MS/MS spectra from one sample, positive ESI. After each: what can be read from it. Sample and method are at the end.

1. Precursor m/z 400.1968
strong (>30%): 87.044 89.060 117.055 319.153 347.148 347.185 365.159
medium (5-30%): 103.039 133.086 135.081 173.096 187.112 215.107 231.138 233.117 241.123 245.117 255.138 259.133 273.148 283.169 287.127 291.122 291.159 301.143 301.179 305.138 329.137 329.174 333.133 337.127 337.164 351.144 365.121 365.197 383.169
Likely formula C19H26O8 ([M+NH4]+, ion C19H30NO8+). (p = 0.93). Observed at 5.8 min.
Annotated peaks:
- 383.169 = C19H27O8+ loss of NH3
- 365.159 = C19H25O7+ loss of H2O + NH3
- 351.144 = C18H23O7+ loss of CH7NO
- 337.164 = C18H25O6+ loss of CH5NO2
- 333.133 = C18H21O6+ loss of CH9NO2
- 319.153 = C18H23O5+ loss of CH7NO3
- 305.138 = C17H21O5+ loss of C2H9NO3
- 301.143 = C18H21O4+ loss of CH9NO4
- 291.159 = C17H23O4+ loss of C2H7NO4
- 291.122 = C16H19O5+ loss of C3H11NO3
- 287.127 = C17H19O4+ loss of C2H11NO4
- 273.148 = C17H21O3+ loss of C2H9NO5
- 259.133 = C16H19O3+ loss of C3H11NO5
- 255.138 = C17H19O2+ loss of C2H11NO6
- 241.123 = C16H17O2+ loss of C3H13NO6
- 233.117 = C14H17O3+ loss of C5H13NO5
- 231.138 = C15H19O2+ loss of C4H11NO6
- 215.107 = C14H15O2+ loss of C5H15NO6
- 187.112 = C13H15O+
- 173.096 = C12H13O+
- 135.081 = C9H11O+
- 133.086 = C6H13O3+
- 117.055 = C5H9O3+
- 103.039 = C4H7O3+
- 89.060 = C4H9O2+
- 87.044 = C4H7O2+

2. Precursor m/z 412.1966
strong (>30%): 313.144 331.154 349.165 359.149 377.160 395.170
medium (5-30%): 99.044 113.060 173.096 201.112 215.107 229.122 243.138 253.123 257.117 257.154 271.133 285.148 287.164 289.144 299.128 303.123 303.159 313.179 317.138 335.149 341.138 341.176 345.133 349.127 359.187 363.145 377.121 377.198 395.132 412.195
Likely formula C20H26O8 ([M+NH4]+, ion C20H30NO8+). (p = 0.99). Observed at 5.8 min.
Annotated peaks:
- 412.195 = precursor
- 395.170 = C20H27O8+ loss of NH3
- 377.160 = C20H25O7+ loss of H2O + NH3
- 363.145 = C19H23O7+ loss of CH7NO
- 359.149 = C20H23O6+ loss of 2 H2O + NH3
- 349.165 = C19H25O6+ loss of CH5NO2
- 345.133 = C19H21O6+ loss of CH9NO2
- 341.138 = C20H21O5+ loss of H9NO3
- 335.149 = C18H23O6+ loss of C2H7NO2
- 331.154 = C19H23O5+ loss of CH7NO3
- 317.138 = C18H21O5+ loss of C2H9NO3
- 313.144 = C19H21O4+ loss of CH9NO4
- 303.159 = C18H23O4+ loss of C2H7NO4
- 303.123 = C17H19O5+ loss of C3H11NO3
- 299.128 = C18H19O4+ loss of C2H11NO4
- 289.144 = C17H21O4+ loss of C3H9NO4
- 287.164 = C18H23O3+ loss of C2H7NO5
- 285.148 = C18H21O3+ loss of C2H9NO5
- 271.133 = C17H19O3+ loss of C3H11NO5
- 257.154 = C17H21O2+ loss of C3H9NO6
- 253.123 = C17H17O2+ loss of C3H13NO6
- 243.138 = C16H19O2+ loss of C4H11NO6
- 229.122 = C15H17O2+ loss of C5H13NO6
- 215.107 = C14H15O2+ loss of C6H15NO6
- 201.112 = C10H17O4+
- 173.096 = C12H13O+
- 113.060 = C6H9O2+
- 99.044 = C5H7O2+

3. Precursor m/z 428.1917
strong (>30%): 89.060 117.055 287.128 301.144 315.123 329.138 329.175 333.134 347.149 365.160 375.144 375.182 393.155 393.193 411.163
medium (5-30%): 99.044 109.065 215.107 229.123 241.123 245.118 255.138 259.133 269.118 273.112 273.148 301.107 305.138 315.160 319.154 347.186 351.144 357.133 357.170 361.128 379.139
Likely formula C20H26O9 ([M+NH4]+, ion C20H30NO9+). (p = 0.97). Observed at 5.8 min.
Annotated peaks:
- 393.155 = C20H25O8+ loss of H2O + NH3
- 379.139 = C19H23O8+ loss of CH7NO
- 375.144 = C20H23O7+ loss of 2 H2O + NH3
- 365.160 = C19H25O7+ loss of CH5NO2
- 361.128 = C19H21O7+ loss of CH9NO2
- 357.133 = C20H21O6+ loss of H9NO3
- 351.144 = C18H23O7+ loss of C2H7NO2
- 347.149 = C19H23O6+ loss of CH7NO3
- 333.134 = C18H21O6+ loss of C2H9NO3
- 329.138 = C19H21O5+ loss of CH9NO4
- 319.154 = C18H23O5+ loss of C2H7NO4
- 315.160 = C19H23O4+ loss of CH7NO5
- 315.123 = C18H19O5+ loss of C2H11NO4
- 305.138 = C17H21O5+ loss of C3H9NO4
- 301.144 = C18H21O4+ loss of C2H9NO5
- 301.107 = C17H17O5+ loss of C3H13NO4
- 287.128 = C17H19O4+ loss of C3H11NO5
- 273.148 = C17H21O3+ loss of C3H9NO6
- 269.118 = C17H17O3+ loss of C3H13NO6
- 259.133 = C16H19O3+ loss of C4H11NO6
- 255.138 = C17H19O2+ loss of C3H11NO7
- 245.118 = C15H17O3+ loss of C5H13NO6
- 229.123 = C15H17O2+ loss of C5H13NO7
- 215.107 = C14H15O2+
- 117.055 = C5H9O3+
- 109.065 = C7H9O+
- 99.044 = C5H7O2+
- 89.060 = C4H9O2+

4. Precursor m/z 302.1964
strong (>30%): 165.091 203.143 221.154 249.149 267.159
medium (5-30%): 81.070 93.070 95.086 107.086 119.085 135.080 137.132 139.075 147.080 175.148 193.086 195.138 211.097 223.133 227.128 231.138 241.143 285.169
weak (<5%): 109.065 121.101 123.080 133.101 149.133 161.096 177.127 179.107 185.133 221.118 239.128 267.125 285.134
Likely formula C15H24O5 ([M+NH4]+, ion C15H28NO5+). (p = 0.99). Observed at 5.8 min.
Annotated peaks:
- 285.169 = C15H25O5+ loss of NH3
- 267.159 = C15H23O4+ loss of H2O + NH3
- 249.149 = C15H21O3+ loss of 2 H2O + NH3
- 241.143 = C13H21O4+ loss of C2H7NO
- 231.138 = C15H19O2+ loss of H9NO3
- 227.128 = C12H19O4+ loss of C3H9NO
- 223.133 = C13H19O3+ loss of C2H9NO2
- 221.154 = C14H21O2+ loss of CH7NO3
- 203.143 = C14H19O+ loss of CH9NO4
- 195.138 = C12H19O2+ loss of C3H9NO3
- 185.133 = C14H17+ loss of CH11NO5
- 175.148 = C13H19+ loss of C2H9NO5
- 165.091 = C10H13O2+ loss of C5H15NO3
- 161.096 = C11H13O+ loss of C4H15NO4
- 149.133 = C11H17+ loss of C4H11NO5
- 147.080 = C10H11O+ loss of C5H17NO4
- 139.075 = C8H11O2+ loss of C7H17NO3
- 137.132 = C10H17+ loss of C5H11NO5
- 135.080 = C9H11O+ loss of C6H17NO4
- 121.101 = C9H13+ loss of C6H15NO5
- 119.085 = C9H11+ loss of C6H17NO5
- 107.086 = C8H11+ loss of C7H17NO5
- 95.086 = C7H11+
- 93.070 = C7H9+
- 81.070 = C6H9+

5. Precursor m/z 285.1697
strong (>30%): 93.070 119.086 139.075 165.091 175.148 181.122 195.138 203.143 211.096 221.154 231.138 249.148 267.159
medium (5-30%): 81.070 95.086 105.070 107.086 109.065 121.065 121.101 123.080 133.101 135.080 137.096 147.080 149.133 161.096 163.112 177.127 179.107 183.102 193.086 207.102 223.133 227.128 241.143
Ion formula C15H25O5+; adduct and structure open. (p = 1.00). Observed at 5.8 min.
Annotated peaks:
- 267.159 = C15H23O4+ loss of H2O
- 249.148 = C15H21O3+ loss of 2 H2O
- 241.143 = C13H21O4+ loss of C2H4O
- 231.138 = C15H19O2+ loss of 3 H2O
- 227.128 = C12H19O4+ loss of C3H6O
- 223.133 = C13H19O3+ loss of C2H6O2
- 221.154 = C14H21O2+ loss of CH2O2 + H2O
- 211.096 = C11H15O4+ loss of C4H10O
- 207.102 = C12H15O3+ loss of C3H10O2
- 203.143 = C14H19O+ loss of CH6O4
- 195.138 = C12H19O2+ loss of C3H6O3
- 183.102 = C10H15O3+ loss of C5H10O2
- 181.122 = C11H17O2+ loss of C4H8O3
- 179.107 = C11H15O2+ loss of C4H10O3
- 177.127 = C12H17O+ loss of C3H8O4
- 175.148 = C13H19+ loss of C2H6O5
- 165.091 = C10H13O2+ loss of C5H12O3
- 163.112 = C11H15O+ loss of C4H10O4
- 149.133 = C11H17+ loss of C4H8O5
- 147.080 = C10H11O+ loss of C5H14O4
- 139.075 = C8H11O2+ loss of C7H14O3
- 137.096 = C9H13O+ loss of C6H12O4
- 135.080 = C9H11O+ loss of C6H14O4
- 133.101 = C10H13+ loss of C5H12O5
- 123.080 = C8H11O+ loss of C7H14O4
- 121.101 = C9H13+ loss of C6H12O5
- 121.065 = C8H9O+ loss of C7H16O4
- 119.086 = C9H11+ loss of C6H14O5
- 109.065 = C7H9O+ loss of C8H16O4
- 107.086 = C8H11+ loss of C7H14O5
- 105.070 = C8H9+ loss of C7H16O5
- 95.086 = C7H11+ loss of C8H14O5
- 93.070 = C7H9+ loss of C8H16O5
- 81.070 = C6H9+

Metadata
Source given for the study: environmental samples
Instrument: Q Exactive
Study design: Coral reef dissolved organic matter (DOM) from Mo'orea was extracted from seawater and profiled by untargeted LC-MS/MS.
Method: Q Exactive LC-MS/MS, PPL extract
Setting: coral reef, Mo'orea
Material: seawater DOM (PPL extract)
Data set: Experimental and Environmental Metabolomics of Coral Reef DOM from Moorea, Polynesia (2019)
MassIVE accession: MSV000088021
